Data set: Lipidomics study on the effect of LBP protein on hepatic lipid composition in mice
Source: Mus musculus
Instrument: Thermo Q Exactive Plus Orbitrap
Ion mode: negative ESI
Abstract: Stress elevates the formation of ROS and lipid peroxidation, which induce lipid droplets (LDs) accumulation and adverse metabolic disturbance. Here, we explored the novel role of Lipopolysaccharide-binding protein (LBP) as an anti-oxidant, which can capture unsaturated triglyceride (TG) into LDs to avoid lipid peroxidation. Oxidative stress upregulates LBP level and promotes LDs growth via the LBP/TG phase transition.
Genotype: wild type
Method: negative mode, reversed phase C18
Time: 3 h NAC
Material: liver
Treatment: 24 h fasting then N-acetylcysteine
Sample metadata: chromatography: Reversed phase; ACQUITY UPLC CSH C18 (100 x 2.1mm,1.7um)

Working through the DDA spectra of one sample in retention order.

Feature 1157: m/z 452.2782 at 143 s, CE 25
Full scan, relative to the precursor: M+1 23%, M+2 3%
peakList = {99.9246: 4, 117.9353: 5, 140.0109: 1, 171.9457: 1, 196.0374: (10, "C5H11NO5P-"), 214.0480: 2, 255.2327: (100, "C16H31O2-"), 452.2785: (40, "C21H43NO7P- (precursor)")}
Interpretation: Lipid: LPE 16:0 (C21H44NO7P, [M-H]-). Branching and the place of the chain on the backbone are not determined.

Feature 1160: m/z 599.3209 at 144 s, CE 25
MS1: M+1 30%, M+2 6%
peakList = {78.9578: 1, 149.8256: 1, 152.9949: (14, "C3H6O5P-"), 241.0116: (12, "C6H10O8P-"), 283.2641: (20, "C18H35O2-"), 283.3005: 1, 301.2237: 1, 315.0485: (10, "C9H16O10P-"), 419.2566: (5, "C21H40O6P-"), 599.3205: (100, "C27H52O12P- (precursor)")}
Interpretation: lysophosphatidylinositol; LPI 18:0; C27H53O12P; [M-H]-.

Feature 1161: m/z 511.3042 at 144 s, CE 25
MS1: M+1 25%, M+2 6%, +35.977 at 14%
peakList = {152.9949: (13, "C3H6O5P-"), 158.8922: 2, 227.0318: (7, "C6H12O7P-"), 227.1013: 1, 245.0432: 2, 279.2315: 1, 283.2640: (94, "C18H35O2-"), 301.2115: 1, 419.2579: 1, 511.3039: (100, "C24H48O9P- (precursor)")}
Interpretation: lysophosphatidylglycerol; LPG 18:0; C24H49O9P; [M-H]-.

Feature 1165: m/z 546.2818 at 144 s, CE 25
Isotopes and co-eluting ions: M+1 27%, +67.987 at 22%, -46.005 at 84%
peakList = {152.9955: 5, 196.0375: 10, 214.0483: 2, 281.2126: 3, 281.2485: (100, "C18H33O2-"), 301.2314: 2, 459.2497: 3, 478.2134: 2, 478.2939: (91, "C23H45NO7P-"), 546.2777: (3, "C24H46NNaO9P- (precursor)")}
Interpretation: Composition C24H46NNaO9P-; not identified further. Another ion of the same compound would help confirm this.

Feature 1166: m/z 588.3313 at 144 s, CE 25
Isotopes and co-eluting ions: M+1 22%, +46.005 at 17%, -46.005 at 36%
peakList = {196.0369: (7, "C5H11NO5P-"), 223.9645: 4, 242.0789: 4, 255.2326: (6, "C16H31O2-"), 259.2438: (5, "C19H31-"), 303.2326: (100, "C20H31O2-"), 436.2875: 4, 452.2789: (22, "C21H43NO7P-"), 520.2389: 15, 528.3099: (54, "C27H47NO7P-")}
Interpretation: [M+HCOO]- of LPC 20:4, C28H50NO7P (rule-based lipid annotation).

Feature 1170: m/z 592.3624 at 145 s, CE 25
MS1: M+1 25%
peakList = {96.9591: 7, 101.0231: 13, 116.9281: 6, 168.0411: 7, 307.2638: (100, "C20H35O2-"), 318.0432: 7, 327.2317: 13, 524.2748: 11, 532.3408: (91, "C27H51NO7P-"), 546.2582: 10}
Interpretation: Fragments are those of a lysophosphatidylcholine. Mass fits LPC 20:2, C28H54NO7P, as [M+HCOO]-.

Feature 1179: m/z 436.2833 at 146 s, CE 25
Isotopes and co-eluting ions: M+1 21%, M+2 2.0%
peakList = {78.9579: 4, 99.9245: 1, 109.0676: 1, 140.0108: (7, "C2H7NO4P-"), 155.9512: 3, 196.0374: (18, "C5H11NO5P-"), 239.2376: (5, "C16H31O-"), 279.2326: 1, 375.2305: (4, "C19H36O5P-"), 436.2831: (100, "C21H43NO6P- (precursor)")}
Interpretation: Composition C21H43NO6P-; not identified further.

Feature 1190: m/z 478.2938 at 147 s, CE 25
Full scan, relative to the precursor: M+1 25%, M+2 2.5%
peakList = {140.0108: 1, 196.0374: (10, "C5H11NO5P-"), 214.0482: 2, 281.2484: (100, "C18H33O2-"), 478.2936: (39, "C23H45NO7P- (precursor)")}
Interpretation: Composition C23H45NO7P-; not identified further. Likely class: Glycerophospholipids. Possibly formed in the source.

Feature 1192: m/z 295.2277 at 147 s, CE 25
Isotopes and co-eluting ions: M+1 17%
peakList = {141.1276: (3, "C9H17O-"), 155.1432: (2, "C10H19O-"), 158.9766: 1, 238.1106: 1, 249.2220: (5, "C17H29O-"), 251.2378: (1, "C17H31O-"), 277.2180: (1, "C18H29O2-"), 295.2276: (100, "C18H31O3- (precursor)")}
Interpretation: Composition C18H31O3-; not identified further.

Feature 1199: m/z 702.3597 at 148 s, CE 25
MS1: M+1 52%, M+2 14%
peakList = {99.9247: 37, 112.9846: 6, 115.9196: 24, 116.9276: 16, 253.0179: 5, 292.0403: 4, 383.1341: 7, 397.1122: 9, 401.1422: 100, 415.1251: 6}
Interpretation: Not annotated.

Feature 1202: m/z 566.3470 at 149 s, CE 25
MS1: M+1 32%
peakList = {152.9950: 3, 224.0686: (6, "C7H15NO5P-"), 227.8911: 1, 242.0800: 3, 281.2484: (100, "C18H33O2-"), 281.2845: 1, 301.2173: 2, 506.3250: (100, "C25H49NO7P-"), 520.2387: 2}
Interpretation: lysophosphatidylcholine; LPC 18:1; C26H52NO7P; [M+HCOO]-.

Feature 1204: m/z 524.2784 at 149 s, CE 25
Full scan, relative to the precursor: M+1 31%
peakList = {78.9579: 5, 152.9949: (32, "C3H6O5P-"), 196.0374: (8, "C5H11NO5P-"), 214.0482: (10, "C5H13NO6P-"), 229.1952: (6, "C17H25-"), 283.2430: (46, "C21H31-"), 327.2328: (100, "C22H31O2-"), 437.2676: 32, 464.3168: 5, 524.2787: (28, "C27H43NO7P- (precursor)")}
Interpretation: [M-H]- of LPE 22:6, C27H44NO7P (rule-based lipid annotation).

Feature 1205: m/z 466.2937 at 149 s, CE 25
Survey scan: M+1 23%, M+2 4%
peakList = {110.9531: 3, 142.9632: 3, 196.0375: (10, "C5H11NO5P-"), 197.0408: 5, 198.0416: 4, 269.2483: (52, "C17H33O2-"), 270.2518: 49, 271.2218: 6, 271.2549: 100, 301.2231: 8}
Interpretation: Fragments are those of a lysophosphatidylethanolamine. Mass fits LPE 17:0, C22H46NO7P, as [M-H]-.

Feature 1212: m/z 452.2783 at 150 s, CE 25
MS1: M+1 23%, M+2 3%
peakList = {99.9246: 5, 117.9353: 7, 140.0111: 1, 171.9467: 2, 196.0374: (10, "C5H11NO5P-"), 214.0482: 2, 255.2327: (100, "C16H31O2-"), 280.2357: 1, 452.2785: (39, "C21H43NO7P- (precursor)")}
Interpretation: Lipid: LPE 16:0 (C21H44NO7P, [M-H]-).

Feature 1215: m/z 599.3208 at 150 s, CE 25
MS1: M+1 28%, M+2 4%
peakList = {149.8266: 1, 152.9949: (15, "C3H6O5P-"), 227.0388: 1, 227.0618: 1, 241.0116: (12, "C6H10O8P-"), 283.2640: (20, "C18H35O2-"), 301.2136: 1, 315.0486: (10, "C9H16O10P-"), 419.2568: (6, "C21H40O6P-"), 599.3207: (100, "C27H52O12P- (precursor)")}
Interpretation: Lipid: LPI 18:0 (C27H53O12P, [M-H]-).

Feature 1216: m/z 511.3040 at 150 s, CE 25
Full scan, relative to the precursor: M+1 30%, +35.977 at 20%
peakList = {152.9953: (15, "C3H6O5P-"), 158.8919: 4, 227.0313: 8, 272.8240: 2, 283.2279: (4, "C17H31O3-"), 283.2641: (92, "C18H35O2-"), 285.2693: 3, 301.2071: 5, 421.1954: 2, 511.3032: (100, "C24H48O9P- (precursor)")}
Interpretation: Level 3: LPG 18:0 | C24H49O9P | [M-H]-. Branching and the place of the chain on the backbone are not determined.

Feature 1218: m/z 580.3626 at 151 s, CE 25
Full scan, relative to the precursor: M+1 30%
peakList = {90.8706: 5, 122.9017: 5, 224.0694: (6, "C7H15NO5P-"), 227.8373: 12, 295.2639: (89, "C19H35O2-"), 301.2217: 9, 469.5284: 5, 520.3411: (100, "C26H51NO7P-")}
Interpretation: Lipid: LPC 19:1 (C27H54NO7P, [M+HCOO]-). Double-bond position and branching are not determined.

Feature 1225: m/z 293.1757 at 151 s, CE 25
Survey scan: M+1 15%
peakList = {193.1588: (7, "C13H21O-"), 220.1460: (17, "C14H20O2-•"), 221.1295: 3, 221.1542: (74, "C14H21O2-"), 236.0775: 3, 236.1051: (100, "C13H16O4-•"), 236.1264: 2, 236.1326: 4, 249.1867: 3, 293.1768: (39, "C17H25O4- (precursor)")}
Interpretation: C17H25O4-; most likely C17H26O4 as [M-H]-. No structure assigned.
Candidates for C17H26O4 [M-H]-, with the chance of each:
CC(C)(C)C1=CC(O)(CCC(=O)O)C=C(C(C)(C)C)C1=O 0.36
CCOC(=O)C1=CC(O)(C(C)(C)C)C(=O)C(C(C)(C)C)=C1 0.04
(3,5-ditert-butyl-4-hydroxyphenyl) 3-hydroxypropanoate, CC(C)(C)c1cc(OC(=O)CCO)cc(C(C)(C)C)c1O 0.04
not listed 0.56

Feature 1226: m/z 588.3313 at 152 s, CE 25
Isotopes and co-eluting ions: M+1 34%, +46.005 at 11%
peakList = {110.9510: 4, 168.0586: 4, 227.0874: (8, "C18H11-"), 255.2319: (8, "C16H31O2-"), 259.2429: (4, "C19H31-"), 301.2325: 5, 303.2326: (100, "C20H31O2-"), 452.2789: 14, 520.2441: 6, 528.3099: (45, "C27H47NO7P-")}
Interpretation: lysophosphatidylcholine; LPC 20:4; C28H50NO7P; [M+HCOO]-.

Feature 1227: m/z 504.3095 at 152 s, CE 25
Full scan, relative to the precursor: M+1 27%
peakList = {140.0107: 3, 196.0378: (11, "C5H11NO5P-"), 214.0482: 3, 227.2017: (6, "C14H27O2-"), 279.2329: (63, "C18H31O2-"), 301.2083: 3, 307.2233: 4, 307.2642: (100, "C20H35O2-"), 436.2830: (28, "C21H43NO6P-"), 504.3104: (49, "C25H47NO7P- (precursor)")}
Interpretation: lysophosphatidylethanolamine; LPE 20:2; C25H48NO7P; [M-H]-.

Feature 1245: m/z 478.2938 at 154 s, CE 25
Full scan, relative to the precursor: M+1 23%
peakList = {140.0107: 1, 196.0374: (9, "C5H11NO5P-"), 214.0479: 3, 281.2484: (100, "C18H33O2-"), 478.2936: (37, "C23H45NO7P- (precursor)")}
Interpretation: Composition C23H45NO7P-; not identified further. Likely class: Glycerophospholipids. Possibly formed in the source.

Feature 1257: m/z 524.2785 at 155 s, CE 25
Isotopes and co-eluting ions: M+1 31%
peakList = {78.9580: 5, 152.9950: (35, "C3H6O5P-"), 196.0372: (6, "C5H11NO5P-"), 214.0487: (11, "C5H13NO6P-"), 227.1819: 5, 229.1971: 5, 283.2426: (47, "C21H31-"), 327.2328: (100, "C22H31O2-"), 437.2682: 33, 524.2789: (29, "C27H43NO7P- (precursor)")}
Interpretation: lysophosphatidylethanolamine; LPE 22:6; C27H44NO7P; [M-H]-.

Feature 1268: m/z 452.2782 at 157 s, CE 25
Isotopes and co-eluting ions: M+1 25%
peakList = {99.9248: 3, 117.9354: 3, 196.0374: (9, "C5H11NO5P-"), 214.0482: 2, 255.2326: (100, "C16H31O2-"), 280.2363: 1, 284.2680: 2, 420.1101: 1, 452.2783: (41, "C21H43NO7P- (precursor)")}
Interpretation: Level 3: LPE 16:0 | C21H44NO7P | [M-H]-.

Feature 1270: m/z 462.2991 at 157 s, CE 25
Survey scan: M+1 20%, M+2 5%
peakList = {78.9580: (4, "O3P-"), 99.9250: 1, 110.9452: 1, 140.0107: (7, "C2H7NO4P-"), 196.0373: (17, "C5H11NO5P-"), 265.2528: (5, "C18H33O-"), 301.2182: 1, 377.1432: 1, 401.2470: (3, "C21H38O5P-"), 462.2987: (100, "C23H45NO6P- (precursor)")}
Interpretation: Composition C23H45NO6P-; not identified further. Likely class: Glycerophospholipids.

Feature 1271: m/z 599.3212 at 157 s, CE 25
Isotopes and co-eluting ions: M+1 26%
peakList = {78.9576: 2, 92.8702: 1, 152.9949: (15, "C3H6O5P-"), 241.0110: (9, "C6H10O8P-"), 283.2636: (21, "C18H35O2-"), 301.2270: 2, 315.0488: (10, "C9H16O10P-"), 419.2555: (5, "C21H40O6P-"), 516.7435: 1, 599.3209: (100, "C27H52O12P- (precursor)")}
Interpretation: Fragments are those of a lysophosphatidylinositol. Mass fits LPI 18:0, C27H53O12P, as [M-H]-.

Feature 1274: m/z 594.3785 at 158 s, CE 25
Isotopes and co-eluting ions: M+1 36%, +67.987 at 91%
peakList = {78.0623: 6, 174.9545: 10, 301.2159: 18, 309.2801: (100, "C20H37O2-"), 360.8678: 7, 388.7677: 6, 421.8770: 7, 534.3550: (41, "C27H53NO7P-")}
Interpretation: lysophosphatidylcholine; LPC 20:1; C28H56NO7P; [M+HCOO]-.

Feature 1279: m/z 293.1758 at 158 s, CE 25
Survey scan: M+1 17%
peakList = {192.1145: 2, 193.1590: (8, "C13H21O-"), 207.1391: 1, 220.1465: (18, "C14H20O2-•"), 221.1289: 2, 221.1542: (68, "C14H21O2-"), 236.1050: (100, "C13H16O4-•"), 249.1863: (4, "C16H25O2-"), 293.1770: (36, "C17H25O4- (precursor)")}
Interpretation: Composition C17H25O4-; not identified further.

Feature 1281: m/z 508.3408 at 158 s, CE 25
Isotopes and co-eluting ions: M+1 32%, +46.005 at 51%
peakList = {168.0428: 1, 224.0689: (9, "C7H15NO5P-"), 242.0795: 2, 283.2639: (100, "C18H35O2-"), 508.3405: (40, "C25H51NO7P- (precursor)")}
Interpretation: C25H51NO7P-; most likely C25H52NO7P as [M-H]-. No structure assigned.
Candidates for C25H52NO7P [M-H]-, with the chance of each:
CCCCCCCCCCCCCCCCCC(=O)OCC(O)COP(=O)(O)OCCN(C)C 0.47
not listed 0.53

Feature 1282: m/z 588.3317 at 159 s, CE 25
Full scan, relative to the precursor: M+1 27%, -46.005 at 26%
peakList = {126.0730: 4, 253.9206: 4, 255.2312: 5, 259.2422: (8, "C19H31-"), 301.2140: 10, 303.2325: (100, "C20H31O2-"), 452.2807: (13, "C28H38NO4-"), 528.3096: (52, "C27H47NO7P-"), 579.5706: 4}
Interpretation: Level 3: LPC 20:4 | C28H50NO7P | [M+HCOO]-.

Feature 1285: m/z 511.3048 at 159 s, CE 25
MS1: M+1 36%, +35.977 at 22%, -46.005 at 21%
peakList = {110.9392: 9, 152.9950: (16, "C3H6O5P-"), 206.9514: 8, 227.0319: (8, "C6H12O7P-"), 283.2638: (100, "C18H35O2-"), 284.2668: 40, 285.2698: 33, 286.2736: 24, 286.7722: 10, 301.2297: 20}
Interpretation: lysophosphatidylglycerol; LPG 18:0; C24H49O9P; [M-H]-.

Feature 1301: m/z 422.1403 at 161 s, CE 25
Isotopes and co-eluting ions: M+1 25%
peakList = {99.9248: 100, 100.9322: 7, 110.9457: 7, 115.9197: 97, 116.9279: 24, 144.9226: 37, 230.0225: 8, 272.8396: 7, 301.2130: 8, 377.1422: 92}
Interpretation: No confident match or formula.

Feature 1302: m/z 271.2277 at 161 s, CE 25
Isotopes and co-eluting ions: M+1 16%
peakList = {225.2220: (11, "C15H29O-"), 253.1795: 1, 271.2275: (100, "C16H31O3- (precursor)")}
Interpretation: Composition C16H31O3-; not identified further.

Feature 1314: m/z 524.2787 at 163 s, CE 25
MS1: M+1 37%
peakList = {78.9580: 4, 152.9950: (30, "C3H6O5P-"), 196.0365: 10, 214.0477: (12, "C5H13NO6P-"), 229.1958: (7, "C17H25-"), 283.2422: (41, "C21H31-"), 327.2328: (100, "C22H31O2-"), 327.2774: 4, 437.2672: 30, 524.2782: (30, "C27H43NO7P- (precursor)")}
Interpretation: [M-H]- of LPE 22:6, C27H44NO7P (rule-based lipid annotation).

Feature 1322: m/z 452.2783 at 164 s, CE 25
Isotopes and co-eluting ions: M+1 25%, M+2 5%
peakList = {140.0113: 1, 196.0373: (10, "C5H11NO5P-"), 214.0478: 2, 255.2327: (100, "C16H31O2-"), 284.2678: 1, 452.2783: (41, "C21H43NO7P- (precursor)")}
Interpretation: lysophosphatidylethanolamine; LPE 16:0; C21H44NO7P; [M-H]-.

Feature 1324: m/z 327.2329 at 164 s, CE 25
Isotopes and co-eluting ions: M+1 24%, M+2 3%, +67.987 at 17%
peakList = {88.0393: 11, 121.1012: 2, 135.1175: 2, 149.1328: 2, 177.1642: 2, 229.1958: (13, "C17H25-"), 249.1858: (3, "C16H25O2-"), 283.2432: (62, "C21H31-"), 309.2239: 2, 327.2329: (100, "C22H31O2- (precursor)")}
Interpretation: Composition C22H31O2-; not identified further.

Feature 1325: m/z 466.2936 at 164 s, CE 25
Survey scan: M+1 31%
peakList = {168.0594: 1, 196.0375: (10, "C5H11NO5P-"), 214.0478: 2, 228.0702: 2, 269.2486: (100, "C17H33O2-"), 269.2738: 2, 269.2829: 2, 301.7791: 1, 466.2934: (45, "C22H45NO7P- (precursor)")}
Interpretation: Lipid: LPE 17:0 (C22H46NO7P, [M-H]-).

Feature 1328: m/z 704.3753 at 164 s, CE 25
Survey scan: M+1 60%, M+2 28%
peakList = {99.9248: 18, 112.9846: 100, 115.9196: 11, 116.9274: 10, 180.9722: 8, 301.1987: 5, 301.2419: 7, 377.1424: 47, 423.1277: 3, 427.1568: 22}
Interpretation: No confident match or formula.

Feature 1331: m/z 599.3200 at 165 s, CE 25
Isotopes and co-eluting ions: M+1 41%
peakList = {75.9712: 2, 152.9954: (13, "C3H6O5P-"), 153.1977: 2, 241.0113: (9, "C6H10O8P-"), 270.2451: 3, 283.2640: (20, "C18H35O2-"), 315.0481: (9, "C9H16O10P-"), 317.1680: 2, 419.2548: 4, 599.3206: (100, "C27H52O12P- (precursor)")}
Interpretation: Fragments are those of a lysophosphatidylinositol. Mass fits LPI 18:0, C27H53O12P, as [M-H]-.
